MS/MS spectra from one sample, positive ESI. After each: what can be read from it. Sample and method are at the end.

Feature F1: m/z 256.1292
70.065:239[C4H8N+] 96.044:178[C5H6NO+] 111.055:941[C5H7N2O+] 164.071:146[C9H10NO2+ (loss of C2H8N2O2)] 180.066:207[C9H10NO3+ (loss of C2H8N2O)] 182.081:173[C9H12NO3+ (loss of C2H6N2O)] 192.066:367[C10H10NO3+ (loss of CH8N2O)] 196.097:153[C10H14NO3+ (loss of CH4N2O)] 197.093:148[C9H13N2O3+ (loss of C2H5NO)] 222.076:238 238.071:284 238.107:192 238.119:157[C11H16N3O3+ (loss of H2O)] 256.129:999[precursor]
What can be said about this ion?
The ion is C11H18N3O4+. Confidence 0.99. Retention 25 s.

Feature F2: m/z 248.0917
70.065:90[C4H8N+] 84.044:15[C4H6NO+] 84.081:16[C5H10N+] 95.060:32 100.076:15[C5H10NO+] 126.055:14[C6H8NO2+] 158.096:86[C11H12N+ (loss of C2H2O4)] 176.118:53 184.097:18 186.092:23[C12H12NO+ (loss of CH2O3)] 202.107:18 224.927:15 230.082:18[C13H12NO3+ (loss of H2O)] 248.092:999[precursor]
What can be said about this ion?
The ion is C13H14NO4+. Confidence 0.98. Retention 26 s.

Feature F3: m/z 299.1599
55.055:53[C4H7+] 59.050:22[C3H7O+] 70.065:39[C4H8N+] 81.045:82[C4H5N2+] 84.081:22[C5H10N+] 99.055:27[C4H7N2O+] 101.060:146[C5H9O2+] 116.071:22[C5H10NO2+] 150.055:29[C8H8NO2+] 173.038:40 181.097:192[C9H13N2O2+] 199.108:84[C9H15N2O3+] 283.128:23 299.160:999[precursor]
Annotation?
Tentative composition C14H23N2O5+. Another ion of the same compound would help confirm this. Confidence 0.82. Retention 29 s.

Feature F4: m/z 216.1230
121.065:97[C8H9O+ (loss of C2H9NO3)] 138.092:437[C8H12NO+ (loss of C2H6O3)] 152.107:132[C9H14NO+ (loss of CH2O2 + H2O)] 180.102:64[C10H14NO2+ (loss of 2 H2O)] 198.113:999[C10H16NO3+ (loss of H2O)] 199.116:115 216.123:101[precursor]
What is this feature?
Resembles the [M+H]+ spectrum of swainsonine (OC1CN2CCCC(O)C2C1O, m/z 174.1125); the precursor differs by +C2H2O. So [M+H]+ of C10H17NO4. Treat the relationship as a lead only. Retention 44 s.

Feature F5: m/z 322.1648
55.055:21[C4H7+] 70.065:27[C4H8N+] 72.081:33[C4H10N+] 84.081:34[C5H10N+] 86.096:27[C5H12N+] 91.888:25 94.046:20 95.086:29[C7H11+] 101.060:26[C5H9O2+] 164.071:26[C9H10NO2+] 264.181:24 272.876:31 304.154:111[C17H22NO4+ (loss of H2O)] 322.165:999[precursor]
Annotation?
Tentative composition C17H24NO5+. Confidence 0.86. Retention 46 s.

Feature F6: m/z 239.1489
89.060:999[C4H9O2+] 90.063:54 101.060:73[C5H9O2+] 118.086:79 121.065:88[C8H9O+] 133.086:353[C6H13O3+] 149.071:60 193.134:48 193.930:46 194.082:57
Which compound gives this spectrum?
The ion is C10H23O6+. May be an in-source fragment. Confidence 0.99. Retention 56 s.

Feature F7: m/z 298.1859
70.065:327 87.044:348[C4H7O2+] 89.060:445[C4H9O2+] 103.039:650[C4H7O3+] 121.086:333[C5H13O3+] 131.070:312[C6H11O3+] 133.086:572[C6H13O3+] 147.066:240[C6H11O4+] 160.076:253[C10H10NO+] 207.123:334[C9H19O5+ (loss of C3H9NO2)] 229.155:238 235.117:196 253.129:999[C10H21O7+ (loss of C2H7N)] 280.153:218
What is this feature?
The ion is C12H28NO7+. Confidence 0.95. Retention 64 s.

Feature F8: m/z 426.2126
70.065:105 72.081:132 84.081:152 86.097:98 89.116:68 116.071:75 129.071:66 129.103:69 137.060:82[C8H9O2+] 145.029:66[C9H5O2+] 167.070:999[C9H11O3+] 168.074:72 180.078:113[C10H12O3+•] 351.989:71
What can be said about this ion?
Ion C21H32NO8+, likely [M+NH4]+ of C21H28O8; structure open. Confidence 0.94. Retention 131 s.

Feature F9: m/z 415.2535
86.096:58 87.044:65[C4H7O2+] 89.060:999[C4H9O2+] 90.063:45 103.039:131 133.086:500[C6H13O3+] 177.112:85[C8H17O4+]
What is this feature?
C18H38O10, [M+H]+: Nonaethylene glycol or an isomer (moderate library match). OCCOCCOCCOCCOCCOCCOCCOCCOCCO. Retention 151 s.

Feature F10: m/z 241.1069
70.065:281 99.044:999[C5H7O2+] 107.086:309[C8H11+] 117.070:997[C9H9+] 119.086:382[C9H11+] 121.065:282[C8H9O+] 135.081:438[C9H11O+] 149.096:429[C10H13O+ (loss of C2H4O4)] 163.075:285[C10H11O2+ (loss of C2H6O3)] 177.091:491[C11H13O2+ (loss of CH2O2 + H2O)] 195.102:488[C11H15O3+ (loss of CH2O2)] 207.138:278 222.160:281 223.133:281
What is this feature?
Formula C12H16O5 ([M+H]+), rings plus double bonds: 5. No structure assigned. Retention 153 s.

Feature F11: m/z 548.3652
70.065:44 87.044:155[C4H7O2+] 89.060:999[C4H9O2+] 90.063:61 133.086:757[C6H13O3+] 177.112:163[C8H17O4+] 503.306:54[C22H47O12+ (loss of C2H7N)]
Which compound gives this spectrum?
Ion C24H54NO12+, likely [M+NH4]+ of C24H50O12; structure open. Confidence 0.92. Retention 161 s.
Ranked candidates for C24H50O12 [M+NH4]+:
  CCOCCOCCOCCOCCOCCOCCOCCOCCOCCOCCOCCO (in silico) 0.13
  something else 0.87

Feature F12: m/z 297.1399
55.055:63 83.086:82 109.045:999[C7H6F+] 110.048:79 116.050:206[C8H6N+] 126.091:117 234.071:110[C16H9FN+ (loss of C2H9NO)] 247.079:47 262.103:567[C18H13FN+ (loss of H2O + NH3)] 263.106:133 275.057:68 279.129:149[C18H16FN2+ (loss of H2O)] 280.113:77[C18H15FNO+ (loss of NH3)] 297.140:145[precursor]
Identity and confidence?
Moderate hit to Didesmethyl-citalopram, N#Cc1ccc2c(c1)COC2(CCCN)c1ccc(F)cc1; C18H17FN2O as [M+H]+. The formula is firmer than the structure. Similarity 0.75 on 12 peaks. Retention 203 s.

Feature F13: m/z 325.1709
58.066:71[C3H8N+ dimethyliminium] 109.045:999[C7H6F+ fluorobenzyl] 110.048:73 116.050:149[C8H6N+] 166.065:57[C12H8N+] 234.071:101 247.079:46 262.103:374[C18H13FN+ (loss of C2H9NO)] 263.106:81 325.171:955[precursor]
Identity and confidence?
Neutral formula C20H21FN2O ([M+H]+); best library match Citalopram, SMILES CN(C)CCCC1(c2ccc(F)cc2)OCc2cc(C#N)ccc21. Retention 207 s.

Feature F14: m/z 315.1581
71.049:55 99.044:198 107.049:999[C7H7O+] 108.053:68 133.065:706[C9H9O+] 134.068:76 149.060:137 177.091:58 191.107:51
Identity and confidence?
[M+H]+ of C19H22O4. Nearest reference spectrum Platyphyllonol, O=C(CCc1ccc(O)cc1)CC(O)CCc1ccc(O)cc1; the fit is partial, so an isomer is as likely. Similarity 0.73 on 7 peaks. Retention 213 s.

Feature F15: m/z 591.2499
108.044:173[C6H6NO+] 254.098:83[C16H13FNO+] 265.090:125[C17H12FNO+•] 266.097:999 267.101:207 292.113:340 308.144:296 309.147:88 310.160:69 378.149:94[C26H20NO2+] 396.161:128 438.207:112 456.218:879 457.221:252
Annotation?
Ion C33H36FN2O7+, likely [M+H]+ of C33H35FN2O7; structure open. Confidence 0.98. Retention 222 s.

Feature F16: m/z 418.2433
69.034:94[C4H5O+] 71.049:216[C4H7O+] 81.070:87[C6H9+] 83.049:126[C5H7O+] 85.065:116[C5H9O+] 93.070:97[C7H9+] 95.086:130[C7H11+] 99.044:999[C5H7O2+] 101.060:103[C5H9O2+] 123.081:143[C8H11O+] 125.096:102[C8H13O+] 133.101:96[C10H13+] 209.117:88[C12H17O3+] 383.208:127[C20H31O7+ (loss of H2O + NH3)]
Which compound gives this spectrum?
Ion C20H36NO8+, likely [M+NH4]+ of C20H32O8; structure open. Confidence 0.90. Retention 225 s.

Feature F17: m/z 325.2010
71.086:154[C5H11+] 95.049:101[C6H7O+] 95.085:136[C7H11+] 97.065:185[C6H9O+] 99.044:238[C5H7O2+] 107.086:104[C8H11+] 109.101:107[C8H13+] 123.081:163[C8H11O+] 143.070:361[C7H11O3+] 149.060:999[C9H9O2+] 273.186:101 289.181:150 291.196:137 325.199:127[precursor]
What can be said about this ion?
The ion is C18H29O5+. Confidence 0.95. Retention 245 s.

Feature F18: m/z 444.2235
59.050:150[C3H7O+] 89.060:64[C4H9O2+] 99.044:51[C5H7O2+] 101.024:103[C4H5O3+] 105.034:153[C7H5O+] 107.086:55[C8H11+] 123.081:51[C8H11O+] 145.050:74[C6H9O4+] 147.117:52[C11H15+] 149.060:999[C9H9O2+] 150.063:100 159.065:261[C7H11O4+] 163.075:333[C10H11O2+] 193.087:132[C11H13O3+]
Identity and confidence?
Ion C21H34NO9+, likely [M+NH4]+ of C21H30O9; structure open. Confidence 0.95. Retention 253 s.

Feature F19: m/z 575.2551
90.977:62 250.103:122[C17H13FN+] 266.097:718 267.101:131 292.114:241[C19H15FNO+] 308.145:312[C20H19FNO+] 309.148:121 378.151:108[C23H21FNO3+] 396.161:162[C23H23FNO4+] 438.208:98 439.211:66[C26H31O6+] 456.218:999 457.221:383 482.199:78
Identity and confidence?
Ion C33H36FN2O6+, likely [M+H]+ of C33H35FN2O6; structure open. Confidence 0.96. Retention 257 s.

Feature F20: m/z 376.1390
81.070:53[C6H9+] 93.070:50[C7H9+] 97.065:51[C6H9O+] 99.044:60[C5H7O2+] 105.034:84[C7H5O+] 121.101:41[C9H13+] 141.091:46[C8H13O2+] 149.024:77[C8H5O3+] 149.060:999[C9H9O2+] 150.063:69 155.107:114[C9H15O2+] 183.102:89[C10H15O3+] 193.050:606[C10H9O4+] 194.054:80
Identity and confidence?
Ion C19H22NO7+, likely [M+NH4]+ of C19H18O7; structure open. Confidence 0.97. Retention 260 s.
